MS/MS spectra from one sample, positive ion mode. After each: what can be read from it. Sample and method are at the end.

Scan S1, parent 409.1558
65.0397: 9
70.0663: 7 = C4H8N+
79.0555: 7
93.0348: 16
95.0507: 5
107.0509: 11 = C4H8FO2+
111.0460: 11 = C3H8FO3+
119.0509: 7 = C5H8FO2+
120.0825: 8 = C5H11FNO+
121.0666: 6 = C5H10FO2+
125.0615: 20 = C4H10FO3+
133.0302: 7 = C5H6FO3+
135.0459: 9 = C5H8FO3+
137.0618: 46 = C5H10FO3+
147.0464: 10 = C6H8FO3+
149.0616: 13 = C6H10FO3+
151.0413: 100 = C5H8FO4+
153.0569: 38 = C5H10FO4+
161.0621: 14 = C7H10FO3+
165.0574: 8
167.0728: 11 = C6H12FO4+
177.0575: 9
178.0653: 24
179.0729: 8
195.0684: 25
196.0762: 15
203.0740: 12 = C6H13F2O5+
221.0840: 12
ID: Precursor ion composition C20H23F2N2O5+; no structure assigned. RT 3.8 min.

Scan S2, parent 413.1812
55.0553: 7 = C4H7+
70.0663: 4
72.0455: 17 = C3H6NO+
78.0383: 15 = C2H8NS+
83.0867: 9 = C6H11+
85.0659: 3
88.0231: 3
102.0390: 14
107.0508: 100
108.0821: 4
114.0390: 9
120.0827: 7 = C5H11FNO+
122.0982: 73 = C5H13FNO+
126.0937: 5
131.0653: 7 = C5H11N2S+
132.0493: 14 = C5H10NOS+
136.0777: 33
142.0887: 8
149.0767: 30 = C10H10F+
159.0608: 5 = C11H8F+
164.0731: 12
164.1096: 13
182.1202: 92
206.0842: 47
247.1840: 21
283.1149: 99 = C18H19OS+ (loss of C4H7FN4)
307.2058: 71
395.1693: 36 = C22H24FN4S+ (loss of H2O)
ID: Best formula C22H25FN4OS as [M+H]+; not identified further. RT 4.6 min.

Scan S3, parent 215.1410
67.0546: 2
70.0658: 100 = C4H8N+ (loss of C6H11NO3)
72.0813: 10 = C4H10N+ (loss of C6H9NO3)
74.0968: 2 = C4H12N+ (loss of C6H7NO3)
81.0709: 2
83.0864: 2
86.0969: 2 = C5H12N+ (loss of C5H7NO3)
91.9763: 2
116.0714: 10 = C5H10NO2+ (loss of C5H9NO)
130.0505: 2
132.9013: 2
215.1409: 19 = C10H19N2O3+ precursor
ID: Tentative: H-Pro-Val-OH (C10H18N2O3, [M+H]+), N(C(=O)C1CCCN1)C(C(=O)O)C(C)C, or a close isomer. Compound class: Organic acids and derivatives > Carboxylic acids and derivatives. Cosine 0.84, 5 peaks. RT 1.2 min.

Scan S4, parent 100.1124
53.0025: 1
55.0546: 58 = C4H7+ (loss of C2H7N)
57.0702: 4
58.0291: 8
58.0654: 4
59.0607: 1
69.0337: 4
72.0809: 13 = C4H10N+ (loss of C2H4)
83.0857: 100 = C6H11+ (loss of NH3)
85.0888: 2
92.0783: 1
100.1123: 70 = C6H14N+ precursor
ID: Composition C6H14N+; not identified further. Likely class: Organonitrogen compounds. Confidence 1.00. RT 9.1 min.

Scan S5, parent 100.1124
50.0231: 2
55.0547: 65 = C4H7+ (loss of C2H7N)
56.0498: 3
57.0702: 9 = C4H9+ (loss of C2H5N)
58.0290: 9
58.0529: 4
58.0655: 8 = C3H8N+ (loss of C3H6)
59.0607: 6
63.0365: 1
69.0338: 7
72.0684: 4
72.0809: 13 = C4H10N+ (loss of C2H4)
82.0653: 2
83.0857: 100 = C6H11+ (loss of NH3)
83.9173: 2
100.1123: 78 = C6H14N+ precursor
ID: Composition C6H14N+; not identified further. Likely class: Organonitrogen compounds. Confidence 1.00. RT 9.6 min.

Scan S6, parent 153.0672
55.9350: 1
79.0548: 2 = C6H7+ (loss of CH2N2O2)
81.0705: 1 = C6H9+ (loss of CN2O2)
92.0502: 8 = C6H6N+ (loss of CH3NO2)
93.0339: 2 = C6H5O+ (loss of CH4N2O)
93.0703: 2
108.0453: 5 = C6H6NO+ (loss of CH3NO)
110.0609: 6 = C6H8NO+ (loss of HNCO)
111.0452: 3 = C6H7O2+ (loss of CH2N2)
111.0814: 2
122.0248: 2 = C6H4NO2+ (loss of CH5N)
125.0607: 3
126.0561: 2 = C6H8NO2+ (loss of HCN)
135.0563: 1 = C7H7N2O+ (loss of H2O)
136.0406: 14 = C7H6NO2+ (loss of NH3)
153.0671: 100 = C7H9N2O2+ precursor
ID: Ion C7H9N2O2+, likely [M+H]+ of C7H8N2O2; structure open. Likely class: Pyridines and derivatives. Confidence 0.95. RT 1.2 min.
Possible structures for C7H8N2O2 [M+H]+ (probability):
N1-Methyl-4-pyridone-3-carboxamide, Cn1ccc(=O)c(C(N)=O)c1: 43%
5-methyl-4-oxo-3H-pyridine-3-carboxamide, CC1=CN=CC(C(N)=O)C1=O: 9%
3-Amino-4-hydroxybenzamide, NC(=O)c1ccc(O)c(N)c1: 4%
6-methyl-4-oxo-1H-pyridine-3-carboxamide, Cc1cc(=O)c(C(N)=O)c[nH]1: 3%
5-amino-2-hydroxybenzamide, NC(=O)c1cc(N)ccc1O: 3%
other: 38%

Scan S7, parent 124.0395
68.0490: 3 = C4H6N+ (loss of C2O2)
78.0333: 2 = C5H4N+ (loss of CH2O2)
81.8862: 2
83.0604: 3
83.9572: 3
96.0443: 23 = C5H6NO+ (loss of CO)
112.0393: 12
124.0394: 100 = C6H6NO2+ precursor
ID: Ion C6H6NO2+, likely [M+H]+ of C6H5NO2; structure open. Confidence 0.99. RT 1.3 min.
Possible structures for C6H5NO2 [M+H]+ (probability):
Picolinic acid, O=C(O)c1ccccn1: 33%
3-Hydroxyisonicotinaldehyde, O=Cc1ccncc1O: 5%
6-oxa-8-azabicyclo[3.2.1]octa-3,5(8)-dien-7-one, O=C1OC2=NC1CC=C2: 3%
other: 59%

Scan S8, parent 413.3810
55.0550: 23 = C4H7+
57.0706: 25 = C4H9+
67.0549: 28 = C5H7+
69.0705: 46 = C5H9+
71.0861: 22 = C5H11+
79.0550: 21 = C6H7+
81.0706: 46 = C6H9+
83.0862: 17 = C6H11+
91.0549: 24 = C7H7+
93.0706: 25 = C7H9+
95.0863: 62 = C7H11+
105.0708: 45 = C8H9+
107.0864: 34 = C8H11+
109.1020: 26 = C8H13+
117.0708: 17 = C9H9+
119.0866: 29 = C9H11+
131.0867: 25 = C10H11+
133.1022: 29 = C10H13+
145.1025: 37 = C11H13+
147.1183: 28 = C11H15+
159.1181: 100 = C12H15+
161.1338: 38 = C12H17+
173.1339: 32 = C13H17+
177.1286: 16 = C12H17O+
199.1499: 20 = C15H19+
213.1659: 20 = C16H21+
395.3703: 97 = C29H47+ (loss of H2O)
413.3808: 92 = C29H49O+ precursor
ID: Composition C29H49O+; not identified further. Likely class: Steroids and steroid derivatives. Confidence 1.00. RT 1.0 min.

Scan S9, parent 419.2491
57.0708: 20 = C4H9+
71.0867: 38 = C5H11+
81.0711: 21 = C6H9+
83.0866: 4 = C6H11+
85.1024: 16 = C6H13+
93.0714: 7
95.0868: 21 = C7H11+
105.0715: 8
107.0871: 9
109.1026: 9 = C8H13+
119.0875: 8 = C6H12FO+
123.1184: 10 = C9H15+
127.1504: 5
131.0872: 6
146.8188: 5
149.0252: 30
154.0644: 8 = C11H8N+
155.8329: 4
169.0878: 4
181.0885: 6
195.1046: 5
197.0838: 100
223.0985: 5
231.1051: 7
235.0995: 6
237.1147: 11
251.1320: 11
401.2388: 9 = C27H30FN2+ (loss of H2O)
ID: Ion C27H32FN2O+; neutral C27H31FN2O, RDBE 13; structure open. RT 7.7 min.

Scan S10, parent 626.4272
69.0699: 4 = C5H9+
71.9165: 3
81.0700: 4
83.0856: 3
95.0859: 6 = C7H11+
97.1018: 3
123.0810: 5 = C8H11O+
151.0757: 100 = C9H11O2+
175.0754: 13 = C11H11O2+
177.0918: 5 = C11H13O2+
191.1068: 23 = C12H15O2+
205.1229: 6 = C13H17O2+
217.0867: 9 = C13H13O3+
291.0884: 4 = C15H15O6+
302.9503: 3
415.3531: 5
442.0657: 3
480.3597: 6
555.3732: 7 = C34H51O6+ (loss of H9NO3)
ID: Ion C34H60NO9+, likely [M+NH4]+ of C34H56O9; structure open. Likely class: Prenol lipids. Confidence 0.94. RT 8.2 min.

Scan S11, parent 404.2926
67.0545: 2
81.0700: 2
95.0856: 6 = C7H11+
105.0699: 3
107.0493: 3
121.0649: 2
122.0729: 7
123.0805: 8 = C8H11O+
135.0806: 5 = C9H11O+
137.0598: 2
149.0965: 1
150.0678: 22
151.0756: 100 = C9H11O2+
152.0836: 7
163.0755: 2
163.1120: 2
164.0833: 4
165.0912: 2
173.0964: 3
175.0757: 2
177.0908: 3
187.1118: 3
189.0909: 5 = C12H13O2+
191.1070: 14 = C12H15O2+
205.1230: 2
358.2868: 3
386.2812: 15 = C23H36N3O2+ (loss of H2O)
404.2922: 82 = C23H38N3O3+ precursor
ID: Ion C23H38N3O3+; neutral C23H37N3O3, RDBE 7; structure open. RT 8.3 min.

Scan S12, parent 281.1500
54.0825: 1
60.9241: 1
67.0544: 1
71.0853: 1
72.0809: 5 = C4H10N+ valine immonium
91.0542: 16 = C7H7+ benzyl/tropylium
116.0698: 1 = C5H10NO2+ (*NC(C(=O)O)C(C)C)
119.0493: 11 = C8H7O+ (loss of C6H14N2O3)
127.0064: 1
136.0759: 100 = C8H10NO+ tyrosine immonium
149.1552: 1
213.1875: 1
219.2513: 1
235.1429: 3 = C13H19N2O2+ (loss of CH2O2)
260.2477: 2
264.1224: 2 = C14H18NO4+ (loss of NH3)
281.1487: 9 = C14H21N2O4+ precursor
ID: C14H20N2O4, seen as [M+H]+. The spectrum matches Tyrosyl-Valine, CC(C)C(NC(=O)C(N)Cc1ccc(O)cc1)C(=O)O (MSI level 2). Belongs to Organic acids and derivatives / Carboxylic acids and derivatives. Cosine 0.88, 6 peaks. RT 2.6 min.

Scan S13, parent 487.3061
55.0545: 9 = C4H7+
67.0544: 7 = C5H7+
79.0541: 6 = C6H7+
81.0699: 20 = C6H9+
91.0543: 6 = C7H7+
93.0698: 10 = C7H9+
95.0856: 21 = C7H11+
105.0698: 7 = C8H9+
107.0852: 9 = C8H11+
109.0645: 5 = C7H9O+
109.1010: 11 = C8H13+
119.0857: 5 = C9H11+
121.1019: 7 = C9H13+
123.1171: 12 = C9H15+
133.1010: 5 = C10H13+
135.1175: 5 = C10H15+
151.0751: 5 = C9H11O2+
154.0625: 13
169.0862: 5 = C9H13O3+
187.1497: 5 = C14H19+
195.1011: 6 = C11H15O3+
197.0810: 100 = C10H13O4+
231.1007: 7 = C14H15O3+
237.1122: 12 = C13H17O4+
291.2312: 5 = C19H31O2+ (loss of C10H12O4)
469.2951: 7 = C29H41O5+ (loss of H2O)
477.9036: 5
487.3087: 19 = C29H43O6+ precursor
ID: Composition C29H43O6+; not identified further. Likely class: Prenol lipids. Confidence 0.99. RT 8.5 min.

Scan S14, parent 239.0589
53.0397: 2
54.9339: 1
55.0190: 2
58.0663: 1
83.0141: 8 = C4H3O2+ (loss of C7H9ClN2)
89.0609: 2
91.0555: 5 = C7H7+ (loss of C4H5ClN2O2)
93.0711: 3
95.0503: 3
105.0468: 1
119.0509: 4
121.0662: 4
137.0621: 3
149.0619: 23
165.0567: 4
193.0528: 4 = C10H10ClN2+ (loss of CH2O2)
221.0477: 100 = C11H10ClN2O+ (loss of H2O)
239.0585: 56 = C11H12ClN2O2+ precursor
ID: The ion is best explained as C11H12ClN2O2+. RT 3.8 min.

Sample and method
Organism or sample type: Mus musculus
Instrument: Q Exactive
Study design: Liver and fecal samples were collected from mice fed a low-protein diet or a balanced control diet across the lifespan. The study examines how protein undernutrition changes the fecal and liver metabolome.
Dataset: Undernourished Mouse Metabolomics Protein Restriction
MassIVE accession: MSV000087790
